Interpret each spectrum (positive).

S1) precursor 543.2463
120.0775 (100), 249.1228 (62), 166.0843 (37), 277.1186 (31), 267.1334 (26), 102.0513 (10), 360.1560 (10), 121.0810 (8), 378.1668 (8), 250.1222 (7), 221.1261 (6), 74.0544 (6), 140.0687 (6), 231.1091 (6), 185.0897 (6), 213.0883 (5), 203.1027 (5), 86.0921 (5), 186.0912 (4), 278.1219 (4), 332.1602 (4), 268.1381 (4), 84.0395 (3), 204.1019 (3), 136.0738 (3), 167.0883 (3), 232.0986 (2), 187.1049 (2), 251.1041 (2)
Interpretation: Likely formula C27H34N4O8 ([M+H]+, ion C27H35N4O8+). Confidence 0.97. Retention 3.9 min.
Ranked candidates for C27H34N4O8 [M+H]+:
CC(O)C(NC(=O)C(CCC(=O)O)NC(=O)C(N)Cc1ccccc1)C(=O)NC(Cc1ccccc1)C(=O)O (in silico) (0.16)
none of these (0.84)
Peaks:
277.1186: C17H15N3O+•
267.1334: C13H19N2O4+
250.1222: C17H16NO+
249.1228: C13H17N2O3+
186.0912: C12H12NO+
166.0843: C7H10N4O+•

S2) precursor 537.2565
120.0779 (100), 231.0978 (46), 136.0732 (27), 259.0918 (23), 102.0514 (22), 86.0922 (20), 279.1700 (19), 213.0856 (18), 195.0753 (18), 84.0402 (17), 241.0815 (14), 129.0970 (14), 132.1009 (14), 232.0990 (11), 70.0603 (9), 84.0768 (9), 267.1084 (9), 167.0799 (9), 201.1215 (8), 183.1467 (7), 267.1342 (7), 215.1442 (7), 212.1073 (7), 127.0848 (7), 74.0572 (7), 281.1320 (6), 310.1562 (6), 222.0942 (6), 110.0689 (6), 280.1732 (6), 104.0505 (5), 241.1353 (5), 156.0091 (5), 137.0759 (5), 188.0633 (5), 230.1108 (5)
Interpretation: Likely formula C25H36N4O9 ([M+H]+, ion C25H37N4O9+). Confidence 0.91. Retention 3.9 min.
Ranked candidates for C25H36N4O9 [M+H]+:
CCC(C)C(NC(=O)C(Cc1ccccc1)NC(=O)C(CCC(=O)O)NC(=O)C(N)CCC(=O)O)C(=O)O (in silico) (0.08)
CC(C)CC(NC(=O)C(Cc1ccccc1)NC(=O)C(CCC(=O)O)NC(=O)C(N)CCC(=O)O)C(=O)O (in silico) (0.07)
none of these (0.85)
Peaks:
310.1562: C23H20N+
279.1700: C15H23N2O3+
267.1084: C11H15N4O4+
259.0918: C10H15N2O6+
241.0815: C10H13N2O5+
213.0856: C9H13N2O4+
201.1215: C9H17N2O3+
195.0753: C9H11N2O3+
167.0799: C8H11N2O2+
132.1009: C6H14NO2+

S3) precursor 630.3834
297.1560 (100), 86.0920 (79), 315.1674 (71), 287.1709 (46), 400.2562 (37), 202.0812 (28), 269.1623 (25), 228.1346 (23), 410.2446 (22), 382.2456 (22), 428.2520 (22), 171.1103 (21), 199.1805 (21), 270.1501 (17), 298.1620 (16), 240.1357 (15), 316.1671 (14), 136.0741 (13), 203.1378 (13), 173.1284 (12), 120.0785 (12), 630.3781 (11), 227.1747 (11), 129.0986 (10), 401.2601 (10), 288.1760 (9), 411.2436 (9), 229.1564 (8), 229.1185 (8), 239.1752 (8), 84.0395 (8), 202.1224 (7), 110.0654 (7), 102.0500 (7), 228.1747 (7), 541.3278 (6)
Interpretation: Likely formula C28H51N7O9 ([M+H]+, ion C28H52N7O9+). Confidence 0.96. Retention 3.9 min.
Peaks:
630.3781: C28H52N7O9+ (precursor)
411.2436: C16H35N4O8+
400.2562: C20H36N2O6+•
382.2456: C20H34N2O5+•
316.1671: C22H22NO+
287.1709: C12H23N4O4+
240.1357: C14H16N4+•
239.1752: C13H23N2O2+
229.1185: C11H13N6+
228.1747: C16H22N+
227.1747: C12H23N2O2+
203.1378: C9H19N2O3+
202.1224: C13H16NO+
202.0812: C7H12N3O4+
199.1805: C11H23N2O+
173.1284: C8H17N2O2+

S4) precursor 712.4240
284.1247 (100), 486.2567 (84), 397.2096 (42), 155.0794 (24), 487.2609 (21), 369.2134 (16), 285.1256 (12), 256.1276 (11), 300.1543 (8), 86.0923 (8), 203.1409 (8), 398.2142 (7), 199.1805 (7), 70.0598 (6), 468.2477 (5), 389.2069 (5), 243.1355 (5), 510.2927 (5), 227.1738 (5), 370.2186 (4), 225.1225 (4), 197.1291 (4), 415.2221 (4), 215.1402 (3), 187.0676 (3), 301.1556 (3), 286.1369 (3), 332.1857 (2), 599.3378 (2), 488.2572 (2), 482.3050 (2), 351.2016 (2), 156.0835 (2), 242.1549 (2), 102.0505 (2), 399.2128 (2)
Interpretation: Likely formula C33H57N7O10 ([M+H]+, ion C33H58N7O10+). Confidence 0.92. Retention 4.1 min.
Peaks:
284.1247: C13H14N7O+
256.1276: C11H18N3O4+
227.1738: C12H23N2O2+
225.1225: C11H17N2O3+
199.1805: C11H23N2O+
155.0794: C5H9N5O+•

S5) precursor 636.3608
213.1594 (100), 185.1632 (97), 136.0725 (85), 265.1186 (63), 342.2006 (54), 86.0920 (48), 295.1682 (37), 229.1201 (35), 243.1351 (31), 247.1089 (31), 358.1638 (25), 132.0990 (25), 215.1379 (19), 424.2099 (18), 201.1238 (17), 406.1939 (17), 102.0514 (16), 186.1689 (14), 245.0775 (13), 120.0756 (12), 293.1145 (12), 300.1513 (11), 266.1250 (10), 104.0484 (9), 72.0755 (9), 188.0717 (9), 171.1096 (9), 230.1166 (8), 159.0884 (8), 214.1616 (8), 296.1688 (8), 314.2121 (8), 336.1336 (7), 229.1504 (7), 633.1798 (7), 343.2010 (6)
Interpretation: Likely formula C31H49N5O9 ([M+H]+, ion C31H50N5O9+). Confidence 0.97. Retention 4.2 min.
Peaks:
406.1939: C20H28N3O6+
358.1638: C20H24NO5+
342.2006: C16H28N3O5+
336.1336: C19H18N3O3+
295.1682: C20H23O2+
265.1186: C16H15N3O+•
247.1089: C16H13N3+•
245.0775: C12H11N3O3+•
243.1351: C14H17N3O+•
230.1166: C14H16NO2+
229.1201: C13H15N3O+•
215.1379: C10H19N2O3+
213.1594: C11H21N2O2+
185.1632: C10H21N2O+
104.0484: C7H6N+

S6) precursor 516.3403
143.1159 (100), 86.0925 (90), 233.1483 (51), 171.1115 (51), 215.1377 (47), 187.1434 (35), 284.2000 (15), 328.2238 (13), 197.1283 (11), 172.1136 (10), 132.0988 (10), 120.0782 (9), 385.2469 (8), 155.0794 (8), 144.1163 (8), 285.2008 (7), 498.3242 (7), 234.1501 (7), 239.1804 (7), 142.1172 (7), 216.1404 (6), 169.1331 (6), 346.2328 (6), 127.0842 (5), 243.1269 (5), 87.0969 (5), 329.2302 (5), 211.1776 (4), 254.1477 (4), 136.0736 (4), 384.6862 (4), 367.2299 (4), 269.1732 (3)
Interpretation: Likely formula C24H45N5O7 ([M+H]+, ion C24H46N5O7+). Confidence 0.97. Retention 4.5 min.
Peaks:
498.3242: C24H44N5O6+ loss of H2O
385.2469: C23H33N2O3+
346.2328: C16H32N3O5+
233.1483: C10H21N2O4+
215.1377: C10H19N2O3+
197.1283: C10H17N2O2+
187.1434: C9H19N2O2+
171.1115: C8H15N2O2+
169.1331: C9H17N2O+

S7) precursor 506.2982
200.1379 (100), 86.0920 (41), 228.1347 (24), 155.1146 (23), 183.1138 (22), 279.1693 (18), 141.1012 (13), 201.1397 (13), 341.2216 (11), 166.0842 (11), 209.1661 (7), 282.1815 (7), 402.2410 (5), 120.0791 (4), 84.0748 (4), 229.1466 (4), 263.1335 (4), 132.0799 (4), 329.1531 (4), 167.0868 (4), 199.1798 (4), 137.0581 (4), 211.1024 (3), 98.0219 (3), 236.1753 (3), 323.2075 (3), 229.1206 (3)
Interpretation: Likely formula C25H39N5O6 ([M+H]+, ion C25H40N5O6+). Confidence 0.97. Retention 4.6 min.
Peaks:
341.2216: C21H29N2O2+
279.1693: C15H23N2O3+
200.1379: C9H18N3O2+
166.0842: C7H10N4O+•
141.1012: C7H13N2O+

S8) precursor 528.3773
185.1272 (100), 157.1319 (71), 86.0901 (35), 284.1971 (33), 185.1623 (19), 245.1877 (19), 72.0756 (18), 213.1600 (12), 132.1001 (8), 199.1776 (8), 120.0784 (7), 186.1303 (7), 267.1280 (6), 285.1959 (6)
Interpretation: The ion is C26H50N5O6+. Confidence 0.99. Retention 4.7 min.
Peaks:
285.1959: C18H25N2O+
267.1280: C8H19N4O6+
185.1272: C9H17N2O2+
157.1319: C8H17N2O+

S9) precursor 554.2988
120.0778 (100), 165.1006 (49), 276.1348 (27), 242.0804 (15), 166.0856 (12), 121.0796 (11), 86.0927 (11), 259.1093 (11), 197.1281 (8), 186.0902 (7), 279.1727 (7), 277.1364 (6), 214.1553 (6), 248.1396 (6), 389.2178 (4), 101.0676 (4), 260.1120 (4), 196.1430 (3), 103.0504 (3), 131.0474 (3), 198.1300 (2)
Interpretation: Likely formula C29H39N5O6 ([M+H]+, ion C29H40N5O6+). Confidence 0.99. Retention 4.7 min.
Ranked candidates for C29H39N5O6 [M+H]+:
CC(C)CC(NC(=O)C(CCC(N)=O)NC(=O)C(N)Cc1ccccc1)C(=O)NC(Cc1ccccc1)C(=O)O (in silico) (0.11)
CCC(C)C(NC(=O)C(CCC(N)=O)NC(=O)C(N)Cc1ccccc1)C(=O)NC(Cc1ccccc1)C(=O)O (in silico) (0.06)
none of these (0.83)
Peaks:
279.1727: C20H23O+
242.0804: C14H12NO3+
197.1281: C10H17N2O2+
186.0902: C12H12NO+
166.0856: C9H12NO2+
165.1006: C9H13N2O+

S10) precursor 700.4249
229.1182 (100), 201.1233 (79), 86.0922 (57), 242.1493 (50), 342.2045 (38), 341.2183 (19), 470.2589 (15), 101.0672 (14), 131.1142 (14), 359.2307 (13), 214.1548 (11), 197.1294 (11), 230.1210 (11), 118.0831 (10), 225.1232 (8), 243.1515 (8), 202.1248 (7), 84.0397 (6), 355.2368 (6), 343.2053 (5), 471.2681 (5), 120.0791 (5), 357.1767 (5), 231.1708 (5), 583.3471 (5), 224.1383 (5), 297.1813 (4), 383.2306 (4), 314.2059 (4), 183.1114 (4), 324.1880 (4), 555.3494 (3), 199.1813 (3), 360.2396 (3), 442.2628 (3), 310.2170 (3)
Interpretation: Likely formula C32H57N7O10 ([M+H]+, ion C32H58N7O10+). Confidence 0.91. Retention 4.9 min.
Peaks:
471.2681: C23H39N2O8+
470.2589: C21H36N5O7+
359.2307: C21H31N2O3+
355.2368: C22H31N2O2+
342.2045: C21H28NO3+
242.1493: C11H20N3O3+
225.1232: C11H17N2O3+
224.1383: C11H18N3O2+
214.1548: C10H20N3O2+
201.1233: C9H17N2O3+

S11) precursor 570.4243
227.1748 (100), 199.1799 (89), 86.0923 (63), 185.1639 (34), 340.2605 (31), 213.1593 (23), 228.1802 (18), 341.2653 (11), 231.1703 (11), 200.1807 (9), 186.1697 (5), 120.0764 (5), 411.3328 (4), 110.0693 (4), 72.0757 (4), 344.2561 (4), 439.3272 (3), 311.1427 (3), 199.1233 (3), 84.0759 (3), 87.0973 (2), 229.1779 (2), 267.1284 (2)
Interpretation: Likely formula C29H55N5O6 ([M+H]+, ion C29H56N5O6+). Confidence 0.98. Retention 5.1 min.
Peaks:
227.1748: C12H23N2O2+
213.1593: C11H21N2O2+
199.1799: C11H23N2O+
185.1639: C10H21N2O+

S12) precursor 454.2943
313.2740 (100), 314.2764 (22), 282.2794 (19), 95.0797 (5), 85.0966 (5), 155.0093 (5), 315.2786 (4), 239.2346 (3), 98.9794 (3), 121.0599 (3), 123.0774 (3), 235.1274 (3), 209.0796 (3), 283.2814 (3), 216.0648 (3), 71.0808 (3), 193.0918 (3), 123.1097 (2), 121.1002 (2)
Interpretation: Lipid: LPE 16:0 (C21H44NO7P, [M+H]+). Branching and the place of the chain on the backbone are not determined. Retention 7.7 min.
Peaks:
155.0093: C3H8O5P+

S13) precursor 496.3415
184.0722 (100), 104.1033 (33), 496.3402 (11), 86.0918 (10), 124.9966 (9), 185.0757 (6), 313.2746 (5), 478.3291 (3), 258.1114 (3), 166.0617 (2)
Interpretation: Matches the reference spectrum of LPC 16:0: C24H50NO7P, ion [M+H]+. Retention 7.7 min.
Peaks:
496.3402: C24H51NO7P+ (precursor)
478.3291: C24H49NO6P+ loss of H2O
184.0722: C5H15NO4P+
166.0617: C5H13NO3P+

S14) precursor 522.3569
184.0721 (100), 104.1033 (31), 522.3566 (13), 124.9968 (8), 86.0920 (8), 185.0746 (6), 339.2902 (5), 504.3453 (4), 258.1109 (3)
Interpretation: The ion is C26H53NO7P+. Confidence 1.00. Retention 8.0 min.
Peaks:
522.3566: C26H53NO7P+ (precursor)
184.0721: C5H15NO4P+

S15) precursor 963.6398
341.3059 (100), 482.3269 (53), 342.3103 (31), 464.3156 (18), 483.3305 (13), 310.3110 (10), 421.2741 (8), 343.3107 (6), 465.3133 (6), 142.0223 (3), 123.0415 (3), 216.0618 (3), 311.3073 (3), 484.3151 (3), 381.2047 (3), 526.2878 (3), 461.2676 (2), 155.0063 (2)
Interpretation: The ion is C46H97N2O14P2+. Likely class: Glycerophospholipids. Confidence 0.95. Retention 8.4 min.

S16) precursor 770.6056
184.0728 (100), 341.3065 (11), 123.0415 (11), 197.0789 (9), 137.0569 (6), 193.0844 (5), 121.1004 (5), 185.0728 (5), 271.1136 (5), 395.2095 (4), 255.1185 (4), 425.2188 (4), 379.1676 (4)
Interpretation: Level 3: PC O-36:3 | C44H84NO7P | [M+H]+. Retention 8.5 min.
Peaks:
341.3065: C24H39N+•
193.0844: C11H13O3+
184.0728: C5H15NO4P+
121.1004: C9H13+

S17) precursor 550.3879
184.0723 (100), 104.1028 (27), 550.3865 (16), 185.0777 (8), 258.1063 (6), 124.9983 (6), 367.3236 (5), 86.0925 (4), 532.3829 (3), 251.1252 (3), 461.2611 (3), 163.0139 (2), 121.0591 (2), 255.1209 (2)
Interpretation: [M+H]+ of LPC 20:1, C28H56NO7P; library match, given at the level the spectrum supports. Alternative with the same formula: LPC 20:1 or its isomer PC O-20:1. Retention 8.7 min.
Peaks:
550.3865: C28H57NO7P+ (precursor)
184.0723: C5H15NO4P+
124.9983: C2H6O4P+

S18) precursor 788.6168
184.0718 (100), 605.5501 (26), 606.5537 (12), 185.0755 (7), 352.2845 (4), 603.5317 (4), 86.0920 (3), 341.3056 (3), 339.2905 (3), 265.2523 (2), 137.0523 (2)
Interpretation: PC 36:1, C44H86NO8P, [M+H]+; phosphatidylcholine by its class-specific fragments. Only the total of carbons and double bonds is known. Retention 9.8 min.
Peaks:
184.0718: C5H15NO4P+

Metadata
Source: Homo sapiens
Instrument: maXis
Material: sputum
Method: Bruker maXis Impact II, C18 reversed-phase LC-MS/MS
Clinical group: cystic fibrosis
Extract: ethyl acetate and methanol
Dataset: Longitudinal CF Sputum Samples
Tags: Cystic Fibrosis
MassIVE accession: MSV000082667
